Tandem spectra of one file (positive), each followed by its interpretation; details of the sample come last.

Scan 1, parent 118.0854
**VS > 50 %** 58.0647 [C3H8N+ (loss of C2H4O2)]
**S 20–50 %** 65.0149
**M 5–20 %** 53.0144	59.0719
**W ≤ 5 %** 72.9358
What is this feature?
Ion formula C5H12NO2+; adduct and structure open. tR 0.8 min.

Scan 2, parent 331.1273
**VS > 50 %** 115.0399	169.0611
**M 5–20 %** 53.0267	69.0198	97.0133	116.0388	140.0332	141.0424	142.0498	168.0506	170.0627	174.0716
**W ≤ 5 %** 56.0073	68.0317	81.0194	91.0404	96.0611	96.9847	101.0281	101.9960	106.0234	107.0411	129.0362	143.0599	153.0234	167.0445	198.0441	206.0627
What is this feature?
Unassigned. tR 1.0 min.

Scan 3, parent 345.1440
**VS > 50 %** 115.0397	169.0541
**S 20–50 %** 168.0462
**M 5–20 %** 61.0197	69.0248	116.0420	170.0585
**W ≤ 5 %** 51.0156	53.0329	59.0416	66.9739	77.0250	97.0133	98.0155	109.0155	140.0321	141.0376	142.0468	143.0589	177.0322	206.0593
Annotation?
Not annotated. tR 1.0 min.

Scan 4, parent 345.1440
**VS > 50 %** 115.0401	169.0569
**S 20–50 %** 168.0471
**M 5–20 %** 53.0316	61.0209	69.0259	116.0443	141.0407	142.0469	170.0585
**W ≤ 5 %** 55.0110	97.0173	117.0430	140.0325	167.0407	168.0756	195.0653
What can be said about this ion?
No confident match or formula. tR 1.1 min.

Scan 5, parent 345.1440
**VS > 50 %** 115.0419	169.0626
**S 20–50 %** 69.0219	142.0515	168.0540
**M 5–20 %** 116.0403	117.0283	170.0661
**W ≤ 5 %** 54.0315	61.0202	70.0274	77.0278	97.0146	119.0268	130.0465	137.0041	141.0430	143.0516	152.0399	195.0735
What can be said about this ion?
No confident match or formula. tR 1.1 min.

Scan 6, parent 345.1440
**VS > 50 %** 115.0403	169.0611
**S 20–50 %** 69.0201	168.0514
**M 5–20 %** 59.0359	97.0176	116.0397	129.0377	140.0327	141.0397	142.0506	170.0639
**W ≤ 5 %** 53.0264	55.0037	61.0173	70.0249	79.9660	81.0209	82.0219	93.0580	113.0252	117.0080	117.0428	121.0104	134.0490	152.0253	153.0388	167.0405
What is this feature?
Not annotated. tR 1.1 min.

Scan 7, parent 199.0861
**VS > 50 %** 51.0220 [C4H3+]	77.0370 [C6H5+]
**S 20–50 %** 63.0220 [C5H3+]	75.0224	101.0371 [C8H5+ (loss of C4H6N2O)]	113.0384 [C9H5+ (loss of C3H6N2O)]	126.0470	127.0514
**M 5–20 %** 52.0246	65.0245	74.0140	76.0279	78.0450	86.0142	89.0410	90.0460	99.0203	102.0439	114.0269	114.0445	123.0101	128.0485	138.0253	140.0439	152.0478 [C11H6N+ (loss of CH5NO)]	153.0548	180.0559
**W ≤ 5 %** 130.0613
Identity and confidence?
Ion C12H11N2O+, likely [M+H]+ of C12H10N2O; structure open. tR 1.1 min.

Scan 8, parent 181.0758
**VS > 50 %** 51.0226 [C4H3+]
**S 20–50 %** 75.0223	77.0375 [C6H5+]
**M 5–20 %** 50.0136	52.0299	64.0311	74.0143	87.0205	88.0289	89.0373 [C7H5+ (loss of C5H4N2)]	98.0130	102.0307	126.0434	127.0496
**W ≤ 5 %** 55.9360	61.0089	63.0195	76.0301	78.0472	85.0066	86.0133	99.0253	100.0260	112.0302	113.0369 [C9H5+ (loss of C3H4N2)]	114.0411	125.0351
Best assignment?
Ion formula C12H9N2+; adduct and structure open. tR 1.1 min.

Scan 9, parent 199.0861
**VS > 50 %** 77.0379 [C6H5+]
**S 20–50 %** 51.0222 [C4H3+]	78.0415	126.0448
**M 5–20 %** 65.0348	75.0211	76.0299	98.0104	101.0398 [C8H5+ (loss of C4H6N2O)]	102.0322 [C7H4N+ (loss of C5H7NO)]	102.0434	104.0600	115.0545 [C9H7+ (loss of C3H4N2O)]	125.0352	127.0517	128.0474	128.0567	153.0566	153.0720
**W ≤ 5 %** 63.0210	88.0282	100.0149	112.0134	113.0385	114.0442	129.0568	138.0310	152.0442
Annotation?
Ion C12H11N2O+, likely [M+H]+ of C12H10N2O; structure open. tR 1.1 min.

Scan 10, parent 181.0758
**VS > 50 %** 51.0224 [C4H3+]	75.0225	77.0381 [C6H5+]
**S 20–50 %** 62.0128	63.0228 [C5H3+]	74.0149	102.0445
**M 5–20 %** 52.0166 [C3H2N+]	64.0164 [C4H2N+]	64.0314	76.0175	76.0270	78.0401	79.0507	88.0328	89.0367	90.0470	99.0209	100.0249	114.0442	115.0378	126.0462	127.0373	127.0536 [C10H7+ (loss of C2H2N2)]	129.0613	154.0583
**W ≤ 5 %** 101.0376	140.0442
What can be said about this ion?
Ion formula C12H9N2+; adduct and structure open. tR 1.1 min.

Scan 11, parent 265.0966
**VS > 50 %** 140.0488 [C10H6N+]	205.0734 [C14H9N2+ (loss of C2H4O2)]
**S 20–50 %** 115.0521	151.0524 [C12H7+]	206.0781	218.0829	219.0867
**M 5–20 %** 89.0385 [C7H5+]	90.0387	102.0454	113.0388 [C9H5+]	114.0329	141.0538	152.0571	154.0620	167.0620	168.0737	176.0480	177.0555	178.0627 [C13H8N+ (loss of C3H5NO2)]	179.0630	182.0907	190.0601	191.0643	192.0738	193.0704	203.0567	204.0642
Annotation?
Ion C16H13N2O2+, likely [M+H]+ of C16H12N2O2; structure open. tR 1.3 min.
Ranked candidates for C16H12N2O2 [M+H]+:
- Perlolyrine, OCc1ccc(-c2nccc3c2[nH]c2ccccc23)o1 (0.21)
- 2-(1H-indolizino[8,7-b]indol-2-yl)acetic acid, O=C(O)CC1=Cn2ccc3c4ccccc4nc-3c2C1 (0.07)
- [2-(9H-pyrido[3,4-b]indol-1-yl)furan-3-yl]methanol, OCc1ccoc1-c1nccc2c1[nH]c1ccccc12 (0.03)
- not listed (0.69)

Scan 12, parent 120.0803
**VS > 50 %** 50.0011 [C3N+ (loss of C5H10)]	51.0086
**M 5–20 %** 53.0228	60.9900	61.9979	63.0048	65.0204	73.9940	91.0298
**W ≤ 5 %** 52.0102	104.0179
Which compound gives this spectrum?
Ion formula C8H10N+; adduct and structure open. tR 1.3 min.

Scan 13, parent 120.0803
**VS > 50 %** 50.0015 [C3N+ (loss of C5H10)]	51.0094
**S 20–50 %** 73.9925
**M 5–20 %** 63.0071	65.0072	65.0178	91.0252
What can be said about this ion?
Ion formula C8H10N+; adduct and structure open. tR 1.3 min.

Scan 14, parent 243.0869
**VS > 50 %** 77.0380 [C6H5+]
**S 20–50 %** 70.0643
**M 5–20 %** 51.0225 [C4H3+]	65.0370 [C5H5+]	78.0427	81.0428	89.0377 [C7H5+]	91.0544 [C7H7+]	102.0373	103.0515	116.0488 [C8H6N+]
**W ≤ 5 %** 57.0195	75.0214	76.0157	90.0400	97.0739	104.0501 [C7H6N+]	105.0538	117.0555	130.0623	156.0575
Which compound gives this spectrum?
[M+H]+ of C12H10N4O2. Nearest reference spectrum lumichrome, c1c(C)c(C)cc2nc3c(O)nc(O)nc3nc12; the fit is partial, so an isomer is as likely. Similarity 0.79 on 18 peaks. tR 1.4 min.

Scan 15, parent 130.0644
**VS > 50 %** 51.0224 [C4H3+ (loss of C5H5N)]
**S 20–50 %** 50.0145	63.0230 [C5H3+ (loss of C4H5N)]	74.0149
**M 5–20 %** 62.0137	75.0208
**W ≤ 5 %** 52.0247	64.9240	87.8986
Annotation?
[M+H]+, C9H7N, c1ccc2ncccc2c1, Quinoline [level 2]. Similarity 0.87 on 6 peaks. tR 1.4 min.

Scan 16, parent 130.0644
**VS > 50 %** 51.0222 [C4H3+ (loss of C5H5N)]
**S 20–50 %** 50.0142
**M 5–20 %** 63.0231 [C5H3+ (loss of C4H5N)]	74.0151
**W ≤ 5 %** 52.0276	77.0370 [C6H5+ phenyl]
What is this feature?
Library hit: Quinoline; C9H7N; [M+H]+; c1ccc2ncccc2c1. Stereochemistry is not determined. Belongs to Organoheterocyclic compounds / Quinolines and derivatives. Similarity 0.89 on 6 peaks. tR 1.4 min.

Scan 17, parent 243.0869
**VS > 50 %** 77.0377 [C6H5+]
**S 20–50 %** 70.0655	89.0371 [C7H5+]	91.0540 [C7H7+]	103.0533 [C8H7+]
**M 5–20 %** 51.0216 [C4H3+]	63.0226 [C5H3+]	65.0374 [C5H5+]	78.0417	90.0458	98.0473	102.0338 [C7H4N+]	103.0362	116.0501 [C8H6N+]	118.0633 [C8H8N+]	128.0463 [C4H6N3O2+]	156.0542 [C9H6N3+ (loss of C3H5NO2)]
**W ≤ 5 %** 52.0261	53.0232	55.0526	75.0228	79.0529	85.0415	104.0467	105.0501	117.0590	142.0495	166.0437
What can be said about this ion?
Formula C12H10N4O2, ion [M+H]+. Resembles lumichrome (n1c(O)nc(O)c2nc3cc(C)c(C)cc3nc12) but not peak for peak; possibly an isomer. (Organoheterocyclic compounds > Pteridines and derivatives). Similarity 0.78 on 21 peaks. tR 1.4 min.

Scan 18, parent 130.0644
**VS > 50 %** 51.0233 [C4H3+ (loss of C5H5N)]
**S 20–50 %** 50.0145	74.0136
**M 5–20 %** 63.0251	75.0233	77.0376 [C6H5+ phenyl]
**W ≤ 5 %** 52.0263	62.0131	76.0302
Annotation?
[M+H]+, C9H7N, c1ccc2ncccc2c1, Quinoline [level 2]. Compound class: Quinolines and derivatives. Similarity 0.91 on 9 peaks. tR 1.4 min.

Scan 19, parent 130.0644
**VS > 50 %** 50.0147	51.0228 [C4H3+ (loss of C5H5N)]
**S 20–50 %** 63.0241 [C5H3+ (loss of C4H5N)]
**M 5–20 %** 52.0261	61.0057	62.0148	65.0406	74.0145	76.0186	76.0313
**W ≤ 5 %** 77.0408
Which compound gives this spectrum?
Quinoline, C9H7N, [M+H]+, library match (level 2). SMILES c1cnc2ccccc2c1. Compound class: Organoheterocyclic compounds / Quinolines and derivatives. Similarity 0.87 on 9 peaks. tR 1.4 min.

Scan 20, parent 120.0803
**VS > 50 %** 50.0010 [C3N+ (loss of C5H10)]	51.0101
**S 20–50 %** 65.0200
**M 5–20 %** 54.0209	63.0056	73.9976
**W ≤ 5 %** 52.0171	52.9283	61.9997
What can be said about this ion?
Ion formula C8H10N+; adduct and structure open. tR 1.4 min.

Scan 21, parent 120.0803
**VS > 50 %** 50.0038 [C3N+ (loss of C5H10)]	51.0115
**M 5–20 %** 63.0104	65.0263	73.9991	75.0038	89.0175
**W ≤ 5 %** 51.9279	55.9208	61.9957	91.0321
What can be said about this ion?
Ion formula C8H10N+; adduct and structure open. tR 1.4 min.

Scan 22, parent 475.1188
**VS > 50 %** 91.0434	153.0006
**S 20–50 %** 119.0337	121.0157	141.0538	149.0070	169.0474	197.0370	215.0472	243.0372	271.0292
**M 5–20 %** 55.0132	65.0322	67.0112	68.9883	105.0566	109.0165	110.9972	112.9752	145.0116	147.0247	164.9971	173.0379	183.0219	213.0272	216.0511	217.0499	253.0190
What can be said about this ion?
No annotation. tR 1.5 min.

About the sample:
Source: Antarctic bacteria
Acquired on: Agilent QTOF
Study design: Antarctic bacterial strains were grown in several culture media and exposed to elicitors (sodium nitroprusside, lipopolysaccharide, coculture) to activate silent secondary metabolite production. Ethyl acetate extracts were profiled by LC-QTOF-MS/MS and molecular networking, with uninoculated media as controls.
Medium: IMA
Dataset: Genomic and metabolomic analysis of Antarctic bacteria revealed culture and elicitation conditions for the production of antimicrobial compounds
